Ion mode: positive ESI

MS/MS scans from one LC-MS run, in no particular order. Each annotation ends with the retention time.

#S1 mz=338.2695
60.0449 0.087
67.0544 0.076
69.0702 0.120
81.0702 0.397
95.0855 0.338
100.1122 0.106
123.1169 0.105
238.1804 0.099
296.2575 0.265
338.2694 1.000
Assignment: Ion formula C20H36NO3+; adduct and structure open. RT = 6.8 min.
Peak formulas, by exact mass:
- 338.2694 C20H36NO3+ precursor
- 296.2575 C18H34NO2+ (C2H2O lost)
- 238.1804 C14H24NO2+
- 123.1169 C9H15+
- 100.1122 C6H14N+
- 95.0855 C7H11+
- 81.0702 C6H9+
- 69.0702 C5H9+
- 67.0544 C5H7+
- 60.0449 C2H6NO+

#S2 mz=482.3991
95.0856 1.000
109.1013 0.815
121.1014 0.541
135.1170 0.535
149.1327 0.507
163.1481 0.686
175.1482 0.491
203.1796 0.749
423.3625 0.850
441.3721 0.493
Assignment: Ion formula C32H52NO2+; adduct and structure open. Another ion of the same compound would help confirm this. RT = 7.0 min.
Peak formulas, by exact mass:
- 441.3721 C30H49O2+ (C2H3N lost)
- 423.3625 C30H47O+ (C2H5NO lost)
- 203.1796 C15H23+
- 175.1482 C13H19+
- 163.1481 C12H19+
- 149.1327 C11H17+
- 135.1170 C10H15+
- 121.1014 C9H13+
- 109.1013 C8H13+
- 95.0856 C7H11+

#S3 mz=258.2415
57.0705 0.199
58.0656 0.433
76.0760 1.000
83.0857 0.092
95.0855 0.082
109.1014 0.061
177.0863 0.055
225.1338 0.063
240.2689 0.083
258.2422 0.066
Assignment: Ion C15H32NO2+, likely [M+H]+ of C15H31NO2; structure open. Class: Fatty Acyls. RT = 6.0 min.
Structure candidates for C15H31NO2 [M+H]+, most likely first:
- Lauric isopropanolamide, CCCCCCCCCCCC(=O)NCC(C)O: 0.30
- N-(3-hydroxypropyl)dodecanamide, CCCCCCCCCCCC(=O)NCCCO: 0.03
- none of these: 0.67
Peak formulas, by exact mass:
- 258.2422 C15H32NO2+ precursor
- 109.1014 C8H13+
- 95.0855 C7H11+
- 83.0857 C6H11+
- 76.0760 C3H10NO+
- 58.0656 C3H8N+
- 57.0705 C4H9+

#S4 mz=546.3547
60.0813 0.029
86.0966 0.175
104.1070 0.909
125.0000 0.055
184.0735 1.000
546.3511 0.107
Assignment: [M+H]+ of LPC 20:3, C28H52NO7P (rule-based lipid annotation). RT = 6.3 min.
Peak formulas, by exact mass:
- 546.3511 C28H53NO7P+ precursor
- 184.0735 C5H15NO4P+
- 125.0000 C2H6O4P+
- 104.1070 C5H14NO+
- 86.0966 C5H12N+

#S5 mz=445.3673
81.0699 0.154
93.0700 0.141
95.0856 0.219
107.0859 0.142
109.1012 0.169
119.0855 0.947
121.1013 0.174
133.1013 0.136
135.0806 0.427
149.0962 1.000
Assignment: Ion formula C29H49O3+; adduct and structure open. Another ion of the same compound would help confirm this. RT = 6.0 min.
Peak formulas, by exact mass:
- 149.0962 C10H13O+
- 135.0806 C9H11O+
- 133.1013 C10H13+
- 121.1013 C9H13+
- 119.0855 C9H11+
- 109.1012 C8H13+
- 107.0859 C8H11+
- 95.0856 C7H11+
- 93.0700 C7H9+
- 81.0699 C6H9+

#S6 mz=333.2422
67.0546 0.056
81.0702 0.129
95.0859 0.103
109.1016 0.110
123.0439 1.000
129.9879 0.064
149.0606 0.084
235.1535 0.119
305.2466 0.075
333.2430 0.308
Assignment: Ion formula C21H33O3+; adduct and structure open. RT = 6.3 min.
Peak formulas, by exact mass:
- 333.2430 C21H33O3+ precursor
- 305.2466 C20H33O2+ (CO lost)
- 149.0606 C9H9O2+
- 123.0439 C7H7O2+
- 109.1016 C8H13+
- 95.0859 C7H11+
- 81.0702 C6H9+
- 67.0546 C5H7+

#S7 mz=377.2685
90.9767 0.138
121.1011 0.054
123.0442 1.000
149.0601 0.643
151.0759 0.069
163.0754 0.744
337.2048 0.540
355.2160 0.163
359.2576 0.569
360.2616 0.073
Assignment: Ion formula C23H37O4+; adduct and structure open. RT = 6.5 min.
Peak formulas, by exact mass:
- 359.2576 C23H35O3+ (H2O lost)
- 163.0754 C10H11O2+
- 151.0759 C9H11O2+
- 149.0601 C9H9O2+
- 123.0442 C7H7O2+
- 121.1011 C9H13+

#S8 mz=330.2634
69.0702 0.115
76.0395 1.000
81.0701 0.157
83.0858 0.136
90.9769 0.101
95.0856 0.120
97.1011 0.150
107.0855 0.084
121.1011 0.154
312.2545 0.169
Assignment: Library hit: 3-hydroxyhexadecanoyl glycine; C18H35NO4; [M+H]+; CCCCCCCCCCCCCC(O)CC(=O)NCC(=O)O. Chain isomers are possible. RT = 6.4 min.
Peak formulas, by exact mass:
- 312.2545 C18H34NO3+ (H2O lost)
- 121.1011 C9H13+
- 107.0855 C8H11+
- 97.1011 C7H13+
- 95.0856 C7H11+
- 83.0858 C6H11+
- 81.0701 C6H9+
- 76.0395 C2H6NO2+
- 69.0702 C5H9+

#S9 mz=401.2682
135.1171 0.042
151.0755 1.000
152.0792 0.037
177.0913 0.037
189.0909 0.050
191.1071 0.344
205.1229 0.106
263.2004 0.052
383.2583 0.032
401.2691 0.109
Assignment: Ion formula C25H37O4+; adduct and structure open. RT = 6.8 min.
Peak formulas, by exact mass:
- 401.2691 C25H37O4+ precursor
- 263.2004 C17H27O2+
- 205.1229 C13H17O2+
- 191.1071 C12H15O2+
- 189.0909 C12H13O2+
- 151.0755 C9H11O2+
- 135.1171 C10H15+

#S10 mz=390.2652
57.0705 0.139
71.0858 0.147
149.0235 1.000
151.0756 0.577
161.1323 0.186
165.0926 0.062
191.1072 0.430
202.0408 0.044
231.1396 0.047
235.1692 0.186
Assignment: Ion C23H36NO4+, likely [M+NH4]+ of C23H32O4; structure open. RT = 6.4 min.
Structure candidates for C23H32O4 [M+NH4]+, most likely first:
- 9'-carboxy-gamma-tocotrienol, CC(=CCCC1(C)CCc2cc(O)c(C)c(C)c2O1)CCC=C(C)C(=O)O: 0.08
- COc1cc(C)c2c(c1)CCC(C)(CCC=C(C)CC=CC(C)C(=O)O)O2: 0.05
- none of these: 0.87
Peak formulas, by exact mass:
- 235.1692 C15H23O2+
- 191.1072 C12H15O2+
- 161.1323 C12H17+
- 151.0756 C9H11O2+
- 149.0235 C8H5O3+
- 71.0858 C5H11+
- 57.0705 C4H9+

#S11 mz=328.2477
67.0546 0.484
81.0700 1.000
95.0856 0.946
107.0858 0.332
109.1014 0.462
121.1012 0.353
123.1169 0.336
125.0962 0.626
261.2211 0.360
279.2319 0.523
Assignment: Ion formula C18H34NO4+; adduct and structure open. RT = 6.2 min.
Peak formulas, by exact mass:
- 125.0962 C8H13O+
- 123.1169 C9H15+
- 121.1012 C9H13+
- 109.1014 C8H13+
- 107.0858 C8H11+
- 95.0856 C7H11+
- 81.0700 C6H9+
- 67.0546 C5H7+

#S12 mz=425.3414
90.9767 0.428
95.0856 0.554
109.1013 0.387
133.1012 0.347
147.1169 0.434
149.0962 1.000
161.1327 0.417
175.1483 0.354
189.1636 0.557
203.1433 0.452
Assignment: Ion formula C29H45O2+; adduct and structure open. RT = 6.8 min.
Peak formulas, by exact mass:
- 203.1433 C14H19O+
- 189.1636 C14H21+
- 175.1483 C13H19+
- 161.1327 C12H17+
- 149.0962 C10H13O+
- 147.1169 C11H15+
- 133.1012 C10H13+
- 109.1013 C8H13+
- 95.0856 C7H11+

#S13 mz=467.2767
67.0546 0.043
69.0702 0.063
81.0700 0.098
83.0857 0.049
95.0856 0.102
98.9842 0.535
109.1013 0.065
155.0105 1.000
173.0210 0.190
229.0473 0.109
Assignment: Ion formula C22H44O8P+; adduct and structure open. Class: Glycerophospholipids. RT = 6.1 min.
Peak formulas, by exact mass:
- 229.0473 C6H14O7P+
- 173.0210 C3H10O6P+
- 155.0105 C3H8O5P+
- 109.1013 C8H13+
- 98.9842 H4O4P+
- 95.0856 C7H11+
- 83.0857 C6H11+
- 81.0700 C6H9+
- 69.0702 C5H9+
- 67.0546 C5H7+

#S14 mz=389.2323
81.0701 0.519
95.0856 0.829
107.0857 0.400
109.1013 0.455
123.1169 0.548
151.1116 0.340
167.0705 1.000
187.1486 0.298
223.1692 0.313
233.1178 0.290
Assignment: Ion formula C23H33O5+; adduct and structure open. RT = 6.0 min.
Peak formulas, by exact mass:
- 233.1178 C14H17O3+
- 223.1692 C14H23O2+
- 187.1486 C14H19+
- 167.0705 C9H11O3+
- 151.1116 C10H15O+
- 123.1169 C9H15+
- 109.1013 C8H13+
- 107.0857 C8H11+
- 95.0856 C7H11+
- 81.0701 C6H9+

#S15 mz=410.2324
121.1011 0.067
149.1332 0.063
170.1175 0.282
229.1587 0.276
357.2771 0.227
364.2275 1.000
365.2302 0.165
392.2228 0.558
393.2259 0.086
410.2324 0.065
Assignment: Ion C25H32NO4+, likely [M+H]+ of C25H31NO4; structure open. RT = 6.1 min.
Peak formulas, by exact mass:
- 410.2324 C25H32NO4+ precursor
- 392.2228 C25H30NO3+ (H2O lost)
- 364.2275 C24H30NO2+ (CH2O2 lost)
- 229.1587 C16H21O+
- 170.1175 C9H16NO2+
- 149.1332 C11H17+
- 121.1011 C9H13+

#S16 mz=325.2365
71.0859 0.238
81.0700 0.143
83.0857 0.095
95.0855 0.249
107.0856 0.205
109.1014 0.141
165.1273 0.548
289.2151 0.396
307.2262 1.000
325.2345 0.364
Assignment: Ion C19H33O4+, likely [M+H]+ of C19H32O4; structure open. RT = 6.1 min.
Peak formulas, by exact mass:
- 325.2345 C19H33O4+ precursor
- 307.2262 C19H31O3+ (H2O lost)
- 289.2151 C19H29O2+ (2 H2O lost)
- 165.1273 C11H17O+
- 109.1014 C8H13+
- 107.0856 C8H11+
- 95.0855 C7H11+
- 83.0857 C6H11+
- 81.0700 C6H9+
- 71.0859 C5H11+

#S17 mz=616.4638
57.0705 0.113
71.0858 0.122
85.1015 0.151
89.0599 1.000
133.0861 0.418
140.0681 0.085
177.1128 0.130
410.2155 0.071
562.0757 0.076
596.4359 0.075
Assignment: Ion C30H66NO11+, likely [M+NH4]+ of C30H62O11; structure open. Class: Organooxygen compounds. RT = 6.3 min.
Structure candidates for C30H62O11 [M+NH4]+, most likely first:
- CCCCCCCCCCOCCOCCOCCOCCOCCOCCOCCOCCOCCOCCO: 0.46
- none of these: 0.54
Peak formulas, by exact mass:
- 177.1128 C8H17O4+
- 133.0861 C6H13O3+
- 89.0599 C4H9O2+
- 85.1015 C6H13+
- 71.0858 C5H11+
- 57.0705 C4H9+

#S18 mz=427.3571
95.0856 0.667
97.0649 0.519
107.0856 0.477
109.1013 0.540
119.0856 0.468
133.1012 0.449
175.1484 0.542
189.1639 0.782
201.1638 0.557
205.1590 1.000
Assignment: Ion formula C29H47O2+; adduct and structure open. Class: Prenol lipids. RT = 6.3 min.
Peak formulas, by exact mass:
- 205.1590 C14H21O+
- 201.1638 C15H21+
- 189.1639 C14H21+
- 175.1484 C13H19+
- 133.1012 C10H13+
- 119.0856 C9H11+
- 109.1013 C8H13+
- 107.0856 C8H11+
- 97.0649 C6H9O+
- 95.0856 C7H11+

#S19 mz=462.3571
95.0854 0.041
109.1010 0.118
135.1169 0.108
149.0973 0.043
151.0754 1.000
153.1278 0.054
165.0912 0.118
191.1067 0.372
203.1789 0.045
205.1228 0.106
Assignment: Ion C28H48NO4+, likely [M+NH4]+ of C28H44O4; structure open. RT = 6.9 min.
Peak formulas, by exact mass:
- 205.1228 C13H17O2+
- 203.1789 C15H23+
- 191.1067 C12H15O2+
- 165.0912 C10H13O2+
- 153.1278 C10H17O+
- 151.0754 C9H11O2+
- 135.1169 C10H15+
- 109.1010 C8H13+
- 95.0854 C7H11+

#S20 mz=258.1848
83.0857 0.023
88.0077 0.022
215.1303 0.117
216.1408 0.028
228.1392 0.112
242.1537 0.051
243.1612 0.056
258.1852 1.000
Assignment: Ion C17H24NO+, likely [M+H]+ of C17H23NO; structure open. RT = 6.8 min.
Structure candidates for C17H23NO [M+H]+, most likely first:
- 2,6-ditert-butyl-1H-quinolin-4-one, CC(C)(C)c1ccc2[nH]c(C(C)(C)C)cc(=O)c2c1: 0.10
- 2,8-ditert-butyl-1H-quinolin-4-one, CC(C)(C)c1cc(=O)c2cccc(C(C)(C)C)c2[nH]1: 0.04
- none of these: 0.86
Peak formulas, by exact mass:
- 258.1852 C17H24NO+ precursor
- 243.1612 C16H21NO+•
- 242.1537 C16H20NO+ (CH4 lost)
- 228.1392 C15H18NO+ (C2H6 lost)
- 215.1303 C14H17NO+•
- 83.0857 C6H11+

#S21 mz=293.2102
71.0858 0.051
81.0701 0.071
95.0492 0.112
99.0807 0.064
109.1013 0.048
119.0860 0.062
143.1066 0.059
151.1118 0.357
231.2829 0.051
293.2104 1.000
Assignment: Ion formula C18H29O3+; adduct and structure open. RT = 6.0 min.
Peak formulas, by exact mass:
- 293.2104 C18H29O3+ precursor
- 151.1118 C10H15O+
- 143.1066 C8H15O2+
- 119.0860 C9H11+
- 109.1013 C8H13+
- 99.0807 C6H11O+
- 95.0492 C6H7O+
- 81.0701 C6H9+
- 71.0858 C5H11+

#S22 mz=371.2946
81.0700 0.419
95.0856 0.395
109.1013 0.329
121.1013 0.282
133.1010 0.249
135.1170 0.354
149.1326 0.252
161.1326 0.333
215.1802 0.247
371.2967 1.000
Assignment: Ion formula C25H39O2+; adduct and structure open. Class: Steroids and steroid derivatives. RT = 6.7 min.
Peak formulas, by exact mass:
- 371.2967 C25H39O2+ precursor
- 215.1802 C16H23+
- 161.1326 C12H17+
- 149.1326 C11H17+
- 135.1170 C10H15+
- 133.1010 C10H13+
- 121.1013 C9H13+
- 109.1013 C8H13+
- 95.0856 C7H11+
- 81.0700 C6H9+

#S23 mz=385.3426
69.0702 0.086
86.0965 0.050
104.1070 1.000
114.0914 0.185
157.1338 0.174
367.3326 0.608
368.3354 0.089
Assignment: Ion C22H45N2O3+, likely [M+H]+ of C22H44N2O3; structure open. Class: Carboxylic acids and derivatives. RT = 6.9 min.
Peak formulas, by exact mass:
- 367.3326 C22H43N2O2+ (H2O lost)
- 157.1338 C8H17N2O+
- 114.0914 C6H12NO+
- 104.1070 C5H14NO+
- 86.0965 C5H12N+
- 69.0702 C5H9+

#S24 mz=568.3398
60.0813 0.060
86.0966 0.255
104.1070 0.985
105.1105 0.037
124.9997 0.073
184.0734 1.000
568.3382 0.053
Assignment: LPC 22:6, C30H50NO7P, [M+H]+; lysophosphatidylcholine by its class-specific fragments. RT = 6.0 min.
Peak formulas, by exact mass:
- 568.3382 C30H51NO7P+ precursor
- 184.0734 C5H15NO4P+
- 124.9997 C2H6O4P+
- 104.1070 C5H14NO+
- 86.0966 C5H12N+
- 60.0813 C3H10N+

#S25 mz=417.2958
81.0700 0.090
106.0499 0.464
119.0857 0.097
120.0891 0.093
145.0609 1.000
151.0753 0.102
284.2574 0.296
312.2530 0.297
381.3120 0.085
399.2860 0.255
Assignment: Ion C21H41N2O6+, likely [M+H]+ of C21H40N2O6; structure open. Class: Carboxylic acids and derivatives. RT = 6.0 min.
Structure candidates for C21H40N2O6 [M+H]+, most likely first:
- CCCCCCCCCCCCCC(O)CC(=O)NCC(=O)NC(CO)C(=O)O (in silico): 0.13
- CC(C)CCCCCCCCCCC(O)CC(=O)NCC(=O)NC(CO)C(=O)O (in silico): 0.05
- none of these: 0.82
Peak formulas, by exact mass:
- 399.2860 C21H39N2O5+ (H2O lost)
- 312.2530 C18H34NO3+
- 284.2574 C17H34NO2+
- 151.0753 C9H11O2+
- 145.0609 C5H9N2O3+
- 119.0857 C9H11+
- 106.0499 C3H8NO3+
- 81.0700 C6H9+

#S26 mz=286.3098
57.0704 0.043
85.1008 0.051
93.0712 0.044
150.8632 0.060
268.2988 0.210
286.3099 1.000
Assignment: Ion C18H40NO+, likely [M+H]+ of C18H39NO; structure open. RT = 6.4 min.
Peak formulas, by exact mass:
- 286.3099 C18H40NO+ precursor
- 268.2988 C18H38N+ (H2O lost)
- 85.1008 C6H13+
- 57.0704 C4H9+

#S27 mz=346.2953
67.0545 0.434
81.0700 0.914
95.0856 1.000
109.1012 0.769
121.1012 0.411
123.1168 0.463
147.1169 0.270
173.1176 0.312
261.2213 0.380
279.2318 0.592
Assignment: Ion C19H40NO4+, likely [M+NH4]+ of C19H36O4; structure open. RT = 6.2 min.
Peak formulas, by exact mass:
- 279.2318 C18H31O2+ (CH9NO2 lost)
- 261.2213 C18H29O+ (CH11NO3 lost)
- 173.1176 C9H17O3+
- 147.1169 C11H15+
- 123.1168 C9H15+
- 121.1012 C9H13+
- 109.1012 C8H13+
- 95.0856 C7H11+
- 81.0700 C6H9+
- 67.0545 C5H7+

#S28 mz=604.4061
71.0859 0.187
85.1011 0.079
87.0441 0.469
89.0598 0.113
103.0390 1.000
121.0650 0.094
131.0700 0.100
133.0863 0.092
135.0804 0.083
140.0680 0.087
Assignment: Ion C31H58NO10+, likely [M+NH4]+ of C31H54O10; structure open. Class: Phenol ethers. RT = 6.9 min.
Structure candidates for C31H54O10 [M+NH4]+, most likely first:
- CCCCCCCCCc1ccc(OCCOCCOCCOCCOCCOCCOCCOCC(=O)O)cc1: 0.50
- CCC(C)CCC(CC)c1ccc(OCCOCCOCCOCCOCCOCCOCCOCC(=O)O)cc1: 0.07
- none of these: 0.43
Peak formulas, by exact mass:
- 135.0804 C9H11O+
- 133.0863 C6H13O3+
- 131.0700 C6H11O3+
- 121.0650 C8H9O+
- 103.0390 C4H7O3+
- 89.0598 C4H9O2+
- 87.0441 C4H7O2+
- 85.1011 C6H13+
- 71.0859 C5H11+

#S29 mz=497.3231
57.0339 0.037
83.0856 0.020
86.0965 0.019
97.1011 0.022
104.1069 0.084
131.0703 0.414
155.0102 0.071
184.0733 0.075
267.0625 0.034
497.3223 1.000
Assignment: Ion formula C29H46NaO5+; adduct and structure open. Class: Prenol lipids. Another ion of the same compound would help confirm this. RT = 6.6 min.
Peak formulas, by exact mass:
- 497.3223 C29H46NaO5+ precursor
- 184.0733 C9H12O4+•
- 131.0703 C6H11O3+
- 97.1011 C7H13+
- 83.0856 C6H11+
- 57.0339 C3H5O+

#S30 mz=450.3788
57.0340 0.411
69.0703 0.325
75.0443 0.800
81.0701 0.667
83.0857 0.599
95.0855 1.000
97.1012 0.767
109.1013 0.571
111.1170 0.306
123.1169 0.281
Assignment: Ion C24H52NO6+, likely [M+NH4]+ of C24H48O6; structure open. Class: Fatty Acyls. RT = 7.0 min.
Peak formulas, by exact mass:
- 123.1169 C9H15+
- 111.1170 C8H15+
- 109.1013 C8H13+
- 97.1012 C7H13+
- 95.0855 C7H11+
- 83.0857 C6H11+
- 81.0701 C6H9+
- 75.0443 C3H7O2+
- 69.0703 C5H9+
- 57.0340 C3H5O+

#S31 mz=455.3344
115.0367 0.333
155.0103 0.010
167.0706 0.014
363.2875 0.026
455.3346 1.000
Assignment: Ion C24H48NaO6+, likely [M+Na]+ of C24H48O6; structure open. Class: Fatty Acyls. RT = 7.0 min.
Peak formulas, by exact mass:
- 455.3346 C24H48NaO6+ precursor
- 363.2875 C21H40NaO3+ (C3H8O3 lost)
- 167.0706 C9H11O3+
- 115.0367 C3H8NaO3+

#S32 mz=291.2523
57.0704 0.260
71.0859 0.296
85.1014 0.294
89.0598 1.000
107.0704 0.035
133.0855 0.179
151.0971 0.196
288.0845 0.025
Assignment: Ion formula C16H35O4+; adduct and structure open. Class: Organooxygen compounds. RT = 6.3 min.
Peak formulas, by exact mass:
- 151.0971 C6H15O4+
- 85.1014 C6H13+
- 71.0859 C5H11+
- 57.0704 C4H9+

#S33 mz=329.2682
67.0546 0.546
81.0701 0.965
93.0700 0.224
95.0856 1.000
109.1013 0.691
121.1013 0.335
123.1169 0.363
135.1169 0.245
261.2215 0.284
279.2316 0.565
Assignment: Ion C19H37O4+, likely [M+H]+ of C19H36O4; structure open. RT = 6.2 min.
Peak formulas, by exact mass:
- 279.2316 C18H31O2+ (CH6O2 lost)
- 261.2215 C18H29O+ (CH8O3 lost)
- 135.1169 C10H15+
- 123.1169 C9H15+
- 121.1013 C9H13+
- 109.1013 C8H13+
- 95.0856 C7H11+
- 93.0700 C7H9+
- 81.0701 C6H9+
- 67.0546 C5H7+

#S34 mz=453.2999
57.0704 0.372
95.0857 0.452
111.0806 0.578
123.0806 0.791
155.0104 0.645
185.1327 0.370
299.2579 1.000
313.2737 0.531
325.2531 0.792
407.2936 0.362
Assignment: Ion C29H41O4+, likely [M+H]+ of C29H40O4; structure open. RT = 6.1 min.
Peak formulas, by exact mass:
- 407.2936 C28H39O2+ (CH2O2 lost)
- 325.2531 C23H33O+
- 299.2579 C18H35O3+
- 185.1327 C14H17+
- 123.0806 C8H11O+
- 111.0806 C7H11O+
- 95.0857 C7H11+
- 57.0704 C4H9+

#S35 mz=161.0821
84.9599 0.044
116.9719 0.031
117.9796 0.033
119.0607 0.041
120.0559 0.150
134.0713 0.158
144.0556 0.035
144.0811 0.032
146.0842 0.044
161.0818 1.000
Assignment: Ion formula C8H9N4+; adduct and structure open. RT = 6.7 min.
Peak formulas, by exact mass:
- 161.0818 C8H9N4+ precursor
- 144.0556 C8H6N3+ (NH3 lost)
- 134.0713 C7H8N3+ (HCN lost)
- 120.0559 C6H6N3+ (C2H3N lost)
- 119.0607 C7H7N2+ (CH2N2 lost)

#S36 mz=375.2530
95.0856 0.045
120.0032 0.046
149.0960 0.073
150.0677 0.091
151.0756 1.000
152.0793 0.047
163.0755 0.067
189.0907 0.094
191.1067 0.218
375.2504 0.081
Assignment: Ion formula C23H35O4+; adduct and structure open. RT = 6.5 min.
Peak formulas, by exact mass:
- 375.2504 C23H35O4+ precursor
- 191.1067 C12H15O2+
- 189.0907 C12H13O2+
- 163.0755 C10H11O2+
- 151.0756 C9H11O2+
- 149.0960 C10H13O+
- 95.0856 C7H11+

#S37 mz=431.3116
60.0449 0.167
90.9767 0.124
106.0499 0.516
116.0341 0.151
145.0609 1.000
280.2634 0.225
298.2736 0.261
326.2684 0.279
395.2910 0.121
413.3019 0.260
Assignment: Ion C22H43N2O6+, likely [M+H]+ of C22H42N2O6; structure open. RT = 6.3 min.
Structure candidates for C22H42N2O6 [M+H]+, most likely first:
- N-3-hydroxy-13-methyl-hexadecanoyl glycyl-serine, CC(C)CCCCCCCCCCCC(O)CC(=O)NCC(=O)NC(CO)C(=O)O: 0.30
- CCCCCCCCCCCCCCC(O)CC(=O)NCC(=O)NC(CO)C(=O)O (in silico): 0.03
- CCCC(C)CCCCCCCCCC(O)CC(=O)NCC(=O)NC(CO)C(=O)O: 0.03
- none of these: 0.64
Peak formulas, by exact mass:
- 413.3019 C22H41N2O5+ (H2O lost)
- 395.2910 C22H39N2O4+ (2 H2O lost)
- 326.2684 C19H36NO3+
- 298.2736 C18H36NO2+
- 280.2634 C18H34NO+
- 145.0609 C5H9N2O3+
- 116.0341 C4H6NO3+
- 106.0499 C3H8NO3+
- 60.0449 C2H6NO+
